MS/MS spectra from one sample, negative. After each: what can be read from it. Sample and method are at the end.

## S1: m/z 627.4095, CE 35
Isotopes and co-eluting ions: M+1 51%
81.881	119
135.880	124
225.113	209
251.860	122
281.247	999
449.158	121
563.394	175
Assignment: C34H59O10-; most likely C33H58O8 as [M+HCOO]-. No structure assigned. tR 2.9 min.
Peak assignments: 225.113 = C12H17O4-; 281.247 = C18H33O2-

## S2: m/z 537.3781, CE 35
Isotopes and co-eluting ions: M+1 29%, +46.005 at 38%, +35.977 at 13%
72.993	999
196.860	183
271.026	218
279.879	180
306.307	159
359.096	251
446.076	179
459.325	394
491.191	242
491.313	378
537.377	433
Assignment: Unassigned. tR 3.0 min.

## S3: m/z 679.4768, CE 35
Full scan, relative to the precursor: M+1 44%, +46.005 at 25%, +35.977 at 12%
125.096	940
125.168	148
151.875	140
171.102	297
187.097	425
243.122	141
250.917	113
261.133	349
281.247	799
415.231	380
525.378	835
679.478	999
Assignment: Composition C39H67O9-; not identified further. Class: Glycerolipids. tR 3.0 min.
Peak assignments: 125.096 = C8H13O-; 171.102 = C9H15O3-; 187.097 = C9H15O4-; 243.122 = C12H19O5-; 261.133 = C12H21O6-; 281.247 = C18H33O2-; 415.231 = C21H35O8-; 525.378 = C30H53O7-; 679.478 = C39H67O9- precursor

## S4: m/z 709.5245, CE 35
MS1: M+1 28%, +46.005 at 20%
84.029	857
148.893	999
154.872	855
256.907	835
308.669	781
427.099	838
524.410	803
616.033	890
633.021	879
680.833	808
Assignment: No confident match or formula. tR 4.0 min.

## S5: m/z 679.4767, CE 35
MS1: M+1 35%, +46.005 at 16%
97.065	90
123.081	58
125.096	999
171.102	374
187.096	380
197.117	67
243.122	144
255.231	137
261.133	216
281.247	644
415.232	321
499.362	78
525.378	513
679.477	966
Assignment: Composition C39H67O9-; not identified further. Class: Glycerolipids. tR 2.9 min.
Peak assignments: 97.065 = C6H9O-; 123.081 = C8H11O-; 125.096 = C8H13O-; 171.102 = C9H15O3-; 187.096 = C9H15O4-; 197.117 = C11H17O3-; 243.122 = C12H19O5-; 255.231 = C16H31O2-; 261.133 = C12H21O6-; 281.247 = C18H33O2-; 415.232 = C21H35O8-; 499.362 = C28H51O7-; 525.378 = C30H53O7-; 679.477 = C39H67O9- precursor

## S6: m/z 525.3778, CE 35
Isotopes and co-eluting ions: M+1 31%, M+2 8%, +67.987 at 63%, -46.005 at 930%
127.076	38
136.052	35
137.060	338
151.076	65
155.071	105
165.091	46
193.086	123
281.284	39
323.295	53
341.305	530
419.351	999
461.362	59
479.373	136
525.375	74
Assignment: Composition C30H53O7-; not identified further. tR 3.5 min.
Peak assignments: 137.060 = C8H9O2-; 151.076 = C9H11O2-; 155.071 = C8H11O3-; 165.091 = C10H13O2-; 193.086 = C11H13O3-; 323.295 = C21H39O2-; 341.305 = C21H41O3-; 419.351 = C27H47O3-; 461.362 = C29H49O4- loss of CH2O2 + H2O; 479.373 = C29H51O5- loss of CH2O2; 525.375 = C30H53O7- precursor

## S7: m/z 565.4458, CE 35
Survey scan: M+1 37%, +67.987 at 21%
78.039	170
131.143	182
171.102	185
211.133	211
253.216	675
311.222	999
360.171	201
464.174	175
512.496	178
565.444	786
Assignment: Composition C34H61O6-; not identified further. Class: Fatty Acyls. tR 3.0 min.
Peak assignments: 131.143 = C8H19O-; 171.102 = C9H15O3-; 211.133 = C12H19O3-; 253.216 = C16H29O2-; 311.222 = C18H31O4-; 565.444 = C34H61O6- precursor

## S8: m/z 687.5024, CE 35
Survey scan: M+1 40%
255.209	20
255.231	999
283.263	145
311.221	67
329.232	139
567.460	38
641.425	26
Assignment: Composition C38H71O10-; not identified further. tR 3.4 min.
Peak assignments: 255.231 = C16H31O2-; 283.263 = C18H35O2-; 311.221 = C18H31O4-; 329.232 = C18H33O5-

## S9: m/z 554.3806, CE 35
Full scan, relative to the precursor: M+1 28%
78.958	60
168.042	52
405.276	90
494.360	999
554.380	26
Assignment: Composition C27H57NO8P-; not identified further. Class: Glycerophospholipids. tR 3.1 min.
Peak assignments: 78.958 = O3P-; 168.042 = C4H11NO4P-; 405.276 = C21H42O5P-; 494.360 = C25H53NO6P- loss of C2H4O2; 554.380 = C27H57NO8P- precursor

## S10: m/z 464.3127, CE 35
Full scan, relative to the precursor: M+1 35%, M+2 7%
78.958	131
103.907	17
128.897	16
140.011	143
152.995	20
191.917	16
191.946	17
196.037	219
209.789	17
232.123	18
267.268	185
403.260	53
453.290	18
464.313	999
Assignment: Composition C23H47NO6P-; not identified further. tR 3.0 min.
Peak assignments: 78.958 = O3P-; 140.011 = C2H7NO4P-; 152.995 = C3H6O5P-; 196.037 = C5H11NO5P-; 267.268 = C18H35O-; 403.260 = C21H40O5P- loss of C2H7NO; 464.313 = C23H47NO6P- precursor

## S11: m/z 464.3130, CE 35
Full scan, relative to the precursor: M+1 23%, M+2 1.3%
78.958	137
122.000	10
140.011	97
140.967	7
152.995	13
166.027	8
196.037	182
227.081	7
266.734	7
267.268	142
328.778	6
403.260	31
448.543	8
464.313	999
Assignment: Composition C23H47NO6P-; not identified further. Class: Glycerophospholipids. tR 3.1 min.
Peak assignments: 78.958 = O3P-; 122.000 = C2H5NO3P-; 140.011 = C2H7NO4P-; 152.995 = C3H6O5P-; 166.027 = C4H9NO4P-; 196.037 = C5H11NO5P-; 267.268 = C18H35O-; 403.260 = C21H40O5P- loss of C2H7NO; 464.313 = C23H47NO6P- precursor

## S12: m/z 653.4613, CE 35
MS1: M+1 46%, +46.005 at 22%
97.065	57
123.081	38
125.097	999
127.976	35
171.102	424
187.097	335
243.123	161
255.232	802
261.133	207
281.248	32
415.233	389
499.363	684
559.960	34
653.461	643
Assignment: Composition C37H65O9-; not identified further. tR 2.9 min.
Peak assignments: 97.065 = C6H9O-; 125.097 = C8H13O-; 171.102 = C9H15O3-; 187.097 = C9H15O4-; 243.123 = C12H19O5-; 255.232 = C16H31O2-; 261.133 = C12H21O6-; 415.233 = C21H35O8-; 499.363 = C28H51O7-; 653.461 = C37H65O9- precursor

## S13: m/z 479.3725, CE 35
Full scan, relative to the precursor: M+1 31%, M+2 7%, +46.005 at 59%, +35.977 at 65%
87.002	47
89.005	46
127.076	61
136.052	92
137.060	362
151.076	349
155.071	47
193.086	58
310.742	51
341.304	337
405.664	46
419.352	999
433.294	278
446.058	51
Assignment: Tentative composition C29H51O5-. tR 3.3 min.
Peak assignments: 127.076 = C7H11O2-; 137.060 = C8H9O2-; 151.076 = C9H11O2-; 155.071 = C8H11O3-; 193.086 = C11H13O3-; 341.304 = C21H41O3-; 419.352 = C27H47O3- loss of C2H4O2

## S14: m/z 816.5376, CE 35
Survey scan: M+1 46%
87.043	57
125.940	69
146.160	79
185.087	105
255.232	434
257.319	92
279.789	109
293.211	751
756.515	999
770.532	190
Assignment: Composition C43H79NO11P-; not identified further. Class: Glycerophospholipids. tR 3.7 min.
Peak assignments: 255.232 = C16H31O2-; 293.211 = C18H29O3-; 756.515 = C41H75NO9P- loss of C2H4O2; 770.532 = C42H77NO9P- loss of CH2O2

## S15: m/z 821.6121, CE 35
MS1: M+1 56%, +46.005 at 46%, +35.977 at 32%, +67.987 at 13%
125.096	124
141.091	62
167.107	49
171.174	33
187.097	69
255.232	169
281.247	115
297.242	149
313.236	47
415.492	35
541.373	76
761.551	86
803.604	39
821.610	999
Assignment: Composition C48H85O10-; not identified further. tR 3.9 min.
Peak assignments: 125.096 = C8H13O-; 141.091 = C8H13O2-; 167.107 = C10H15O2-; 171.174 = C11H23O-; 187.097 = C9H15O4-; 255.232 = C16H31O2-; 281.247 = C18H33O2-; 297.242 = C18H33O3-; 313.236 = C18H33O4-; 761.551 = C45H77O9- loss of C3H8O; 821.610 = C48H85O10- precursor

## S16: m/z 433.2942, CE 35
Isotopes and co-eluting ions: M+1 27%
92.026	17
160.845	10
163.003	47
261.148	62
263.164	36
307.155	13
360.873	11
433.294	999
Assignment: C26H41O5-; most likely C26H42O5 as [M-H]-. No structure assigned. Class: Benzene and substituted derivatives. tR 3.3 min.
Chance of each structure for C26H42O5 [M-H]-: bis(7-methyloctyl) 4-hydroxybenzene-1,2-dicarboxylate, CC(C)CCCCCCOC(=O)c1ccc(O)cc1C(=O)OCCCCCCC(C)C: 0.19; CCCCCCCCCOC(=O)c1ccc(O)cc1C(=O)OCCCCCCCCC (in silico): 0.03; not listed: 0.78
Peak assignments: 92.026 = C6H4O-•; 261.148 = C16H21O3-; 263.164 = C16H23O3-; 433.294 = C26H41O5- precursor

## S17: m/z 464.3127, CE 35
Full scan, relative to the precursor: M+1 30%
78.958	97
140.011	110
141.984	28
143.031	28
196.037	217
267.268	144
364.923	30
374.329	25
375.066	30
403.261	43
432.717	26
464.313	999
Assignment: Composition C23H47NO6P-; not identified further. Class: Glycerophospholipids. tR 3.2 min.
Peak assignments: 78.958 = O3P-; 140.011 = C2H7NO4P-; 196.037 = C5H11NO5P-; 267.268 = C18H35O-; 464.313 = C23H47NO6P- precursor

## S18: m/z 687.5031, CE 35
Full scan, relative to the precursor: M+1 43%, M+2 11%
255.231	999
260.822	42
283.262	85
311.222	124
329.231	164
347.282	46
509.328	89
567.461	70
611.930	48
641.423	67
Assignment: Composition C38H71O10-; not identified further. tR 3.3 min.
Peak assignments: 255.231 = C16H31O2-; 283.262 = C18H35O2-; 311.222 = C18H31O4-; 329.231 = C18H33O5-; 567.461 = C34H63O6-

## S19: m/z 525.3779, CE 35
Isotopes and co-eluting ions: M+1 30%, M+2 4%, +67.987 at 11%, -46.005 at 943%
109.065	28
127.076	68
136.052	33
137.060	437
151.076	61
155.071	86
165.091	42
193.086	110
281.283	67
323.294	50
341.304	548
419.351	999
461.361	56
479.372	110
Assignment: Composition C30H53O7-; not identified further. tR 3.5 min.
Peak assignments: 127.076 = C7H11O2-; 137.060 = C8H9O2-; 151.076 = C9H11O2-; 155.071 = C8H11O3-; 165.091 = C10H13O2-; 193.086 = C11H13O3-; 281.283 = C19H37O-; 323.294 = C21H39O2-; 341.304 = C21H41O3-; 419.351 = C27H47O3-; 461.361 = C29H49O4- loss of CH2O2 + H2O; 479.372 = C29H51O5- loss of CH2O2

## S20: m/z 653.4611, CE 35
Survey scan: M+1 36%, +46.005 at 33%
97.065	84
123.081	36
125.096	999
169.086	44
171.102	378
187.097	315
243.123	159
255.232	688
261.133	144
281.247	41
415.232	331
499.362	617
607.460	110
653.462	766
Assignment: Composition C37H65O9-; not identified further. Class: Glycerolipids. tR 2.8 min.
Peak assignments: 97.065 = C6H9O-; 125.096 = C8H13O-; 169.086 = C9H13O3-; 171.102 = C9H15O3-; 187.097 = C9H15O4-; 243.123 = C12H19O5-; 255.232 = C16H31O2-; 261.133 = C12H21O6-; 281.247 = C18H33O2-; 415.232 = C21H35O8-; 499.362 = C28H51O7-; 653.462 = C37H65O9- precursor

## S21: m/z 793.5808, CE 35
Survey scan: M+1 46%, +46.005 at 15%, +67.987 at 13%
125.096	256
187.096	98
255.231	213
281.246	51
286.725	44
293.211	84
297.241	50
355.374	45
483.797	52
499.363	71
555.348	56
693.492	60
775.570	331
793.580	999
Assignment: Composition C46H81O10-; not identified further. Class: Glycerolipids. tR 3.2 min.
Peak assignments: 125.096 = C8H13O-; 187.096 = C9H15O4-; 255.231 = C16H31O2-; 281.246 = C18H33O2-; 293.211 = C18H29O3-; 297.241 = C18H33O3-; 499.363 = C28H51O7-; 693.492 = C40H69O9-; 775.570 = C46H79O9- loss of H2O; 793.580 = C46H81O10- precursor

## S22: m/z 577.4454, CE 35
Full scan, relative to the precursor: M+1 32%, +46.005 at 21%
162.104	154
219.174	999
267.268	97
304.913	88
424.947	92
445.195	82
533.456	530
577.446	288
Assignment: Tentative composition C35H61O6-. tR 3.8 min.
Peak assignments: 162.104 = C11H14O-•; 219.174 = C15H23O-; 267.268 = C18H35O-; 533.456 = C34H61O4- loss of CO2; 577.446 = C35H61O6- precursor

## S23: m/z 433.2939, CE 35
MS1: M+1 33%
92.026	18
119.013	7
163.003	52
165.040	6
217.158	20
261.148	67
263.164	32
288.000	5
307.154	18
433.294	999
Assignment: Composition C26H41O5-; not identified further. Class: Benzene and substituted derivatives. tR 3.5 min.
Peak assignments: 92.026 = C6H4O-•; 217.158 = C15H21O-; 261.148 = C16H21O3-; 263.164 = C16H23O3-; 307.154 = C17H23O5-; 433.294 = C26H41O5- precursor

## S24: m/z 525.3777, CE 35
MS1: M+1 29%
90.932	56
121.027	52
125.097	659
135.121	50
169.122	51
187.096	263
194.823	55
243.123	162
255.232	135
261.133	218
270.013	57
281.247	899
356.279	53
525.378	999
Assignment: Composition C30H53O7-; not identified further. Class: Glycerolipids. tR 2.8 min.
Peak assignments: 125.097 = C8H13O-; 169.122 = C10H17O2-; 187.096 = C9H15O4-; 243.123 = C12H19O5-; 255.232 = C16H31O2-; 261.133 = C12H21O6-; 281.247 = C18H33O2-; 525.378 = C30H53O7- precursor

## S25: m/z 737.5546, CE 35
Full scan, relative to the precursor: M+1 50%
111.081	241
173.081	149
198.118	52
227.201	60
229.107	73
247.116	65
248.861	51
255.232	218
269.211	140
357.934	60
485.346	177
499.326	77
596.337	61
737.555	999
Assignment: Composition C43H77O9-; not identified further. tR 3.8 min.
Peak assignments: 111.081 = C7H11O-; 173.081 = C8H13O4-; 227.201 = C14H27O2-; 229.107 = C11H17O5-; 255.232 = C16H31O2-; 269.211 = C16H29O3-; 485.346 = C27H49O7-; 499.326 = C27H47O8-; 737.555 = C43H77O9- precursor

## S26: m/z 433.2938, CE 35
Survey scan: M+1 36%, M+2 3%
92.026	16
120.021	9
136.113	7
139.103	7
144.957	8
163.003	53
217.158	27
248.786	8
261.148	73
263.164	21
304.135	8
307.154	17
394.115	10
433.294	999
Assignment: C26H41O5-; most likely C26H42O5 as [M-H]-. No structure assigned. Class: Benzene and substituted derivatives. tR 3.6 min.
Chance of each structure for C26H42O5 [M-H]-: bis(7-methyloctyl) 4-hydroxybenzene-1,2-dicarboxylate, CC(C)CCCCCCOC(=O)c1ccc(O)cc1C(=O)OCCCCCCC(C)C: 0.18; CCCCCCCCCOC(=O)c1ccc(O)cc1C(=O)OCCCCCCCCC (in silico): 0.03; not listed: 0.79
Peak assignments: 92.026 = C6H4O-•; 120.021 = C7H4O2-•; 217.158 = C15H21O-; 261.148 = C16H21O3-; 263.164 = C16H23O3-; 307.154 = C17H23O5-; 433.294 = C26H41O5- precursor

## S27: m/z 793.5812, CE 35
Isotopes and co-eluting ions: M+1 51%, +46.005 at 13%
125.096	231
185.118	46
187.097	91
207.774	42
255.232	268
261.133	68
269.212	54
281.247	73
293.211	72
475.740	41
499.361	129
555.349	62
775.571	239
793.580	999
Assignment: Composition C46H81O10-; not identified further. Class: Glycerolipids. tR 3.3 min.
Peak assignments: 125.096 = C8H13O-; 185.118 = C10H17O3-; 187.097 = C9H15O4-; 255.232 = C16H31O2-; 261.133 = C12H21O6-; 281.247 = C18H33O2-; 293.211 = C18H29O3-; 499.361 = C28H51O7-; 775.571 = C46H79O9- loss of H2O; 793.580 = C46H81O10- precursor

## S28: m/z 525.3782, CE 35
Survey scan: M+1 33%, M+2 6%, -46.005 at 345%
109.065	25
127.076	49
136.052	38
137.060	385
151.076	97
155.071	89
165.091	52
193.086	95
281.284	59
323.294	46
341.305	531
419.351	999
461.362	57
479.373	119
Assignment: Composition C30H53O7-; not identified further. tR 3.3 min.
Peak assignments: 127.076 = C7H11O2-; 137.060 = C8H9O2-; 151.076 = C9H11O2-; 155.071 = C8H11O3-; 165.091 = C10H13O2-; 193.086 = C11H13O3-; 281.284 = C19H37O-; 323.294 = C21H39O2-; 341.305 = C21H41O3-; 419.351 = C27H47O3-; 461.362 = C29H49O4- loss of CH2O2 + H2O; 479.373 = C29H51O5- loss of CH2O2

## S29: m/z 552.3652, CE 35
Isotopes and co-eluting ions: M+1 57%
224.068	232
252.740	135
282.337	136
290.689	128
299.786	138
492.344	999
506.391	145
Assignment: Composition C27H55NO8P-; not identified further. tR 3.1 min.
Peak assignments: 224.068 = C7H15NO5P-; 492.344 = C25H51NO6P- loss of C2H4O2

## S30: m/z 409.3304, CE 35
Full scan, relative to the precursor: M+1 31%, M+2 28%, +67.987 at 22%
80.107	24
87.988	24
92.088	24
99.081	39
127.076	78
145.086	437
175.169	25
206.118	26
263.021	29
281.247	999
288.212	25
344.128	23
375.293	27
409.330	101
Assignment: C25H45O4-; most likely C25H46O4 as [M-H]-. No structure assigned. tR 2.8 min.
Peak assignments: 127.076 = C7H11O2-; 145.086 = C7H13O3-; 281.247 = C18H33O2-; 409.330 = C25H45O4- precursor

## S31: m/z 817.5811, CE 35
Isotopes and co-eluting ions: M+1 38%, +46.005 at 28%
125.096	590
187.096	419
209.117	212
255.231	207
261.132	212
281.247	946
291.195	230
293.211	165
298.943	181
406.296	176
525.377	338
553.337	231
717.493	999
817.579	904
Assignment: Composition C48H81O10-; not identified further. tR 3.8 min.
Peak assignments: 125.096 = C8H13O-; 187.096 = C9H15O4-; 209.117 = C12H17O3-; 255.231 = C16H31O2-; 261.132 = C12H21O6-; 281.247 = C18H33O2-; 291.195 = C18H27O3-; 293.211 = C18H29O3-; 525.377 = C30H53O7-; 553.337 = C30H49O9-; 717.493 = C42H69O9-; 817.579 = C48H81O10- precursor

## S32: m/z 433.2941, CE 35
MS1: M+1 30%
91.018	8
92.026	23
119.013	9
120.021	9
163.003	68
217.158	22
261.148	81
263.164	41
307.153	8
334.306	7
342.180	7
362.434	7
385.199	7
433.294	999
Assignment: C26H41O5-; most likely C26H42O5 as [M-H]-. No structure assigned. tR 3.5 min.
Chance of each structure for C26H42O5 [M-H]-: bis(7-methyloctyl) 4-hydroxybenzene-1,2-dicarboxylate, CC(C)CCCCCCOC(=O)c1ccc(O)cc1C(=O)OCCCCCCC(C)C: 0.18; CCCCCCCCCOC(=O)c1ccc(O)cc1C(=O)OCCCCCCCCC (in silico): 0.03; not listed: 0.79
Peak assignments: 92.026 = C6H4O-•; 120.021 = C7H4O2-•; 217.158 = C15H21O-; 261.148 = C16H21O3-; 263.164 = C16H23O3-; 307.153 = C17H23O5-; 433.294 = C26H41O5- precursor

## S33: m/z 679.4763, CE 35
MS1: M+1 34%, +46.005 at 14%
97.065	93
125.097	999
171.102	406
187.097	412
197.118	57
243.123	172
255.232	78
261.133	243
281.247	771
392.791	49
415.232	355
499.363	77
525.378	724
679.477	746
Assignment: Composition C39H67O9-; not identified further. tR 3.0 min.
Peak assignments: 97.065 = C6H9O-; 125.097 = C8H13O-; 171.102 = C9H15O3-; 187.097 = C9H15O4-; 197.118 = C11H17O3-; 243.123 = C12H19O5-; 255.232 = C16H31O2-; 261.133 = C12H21O6-; 281.247 = C18H33O2-; 415.232 = C21H35O8-; 525.378 = C30H53O7-; 679.477 = C39H67O9- precursor

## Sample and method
Organism: Homo sapiens
Mass spectrometer: Obitrap ID-X Tribrid
Run details: material: tibial bone; method: HILIC, negative ESI, metabolomics; time: 2-10 days (fresh, pre-placement); decomposition stage: Fresh; clinical group: deceased body donor
Title: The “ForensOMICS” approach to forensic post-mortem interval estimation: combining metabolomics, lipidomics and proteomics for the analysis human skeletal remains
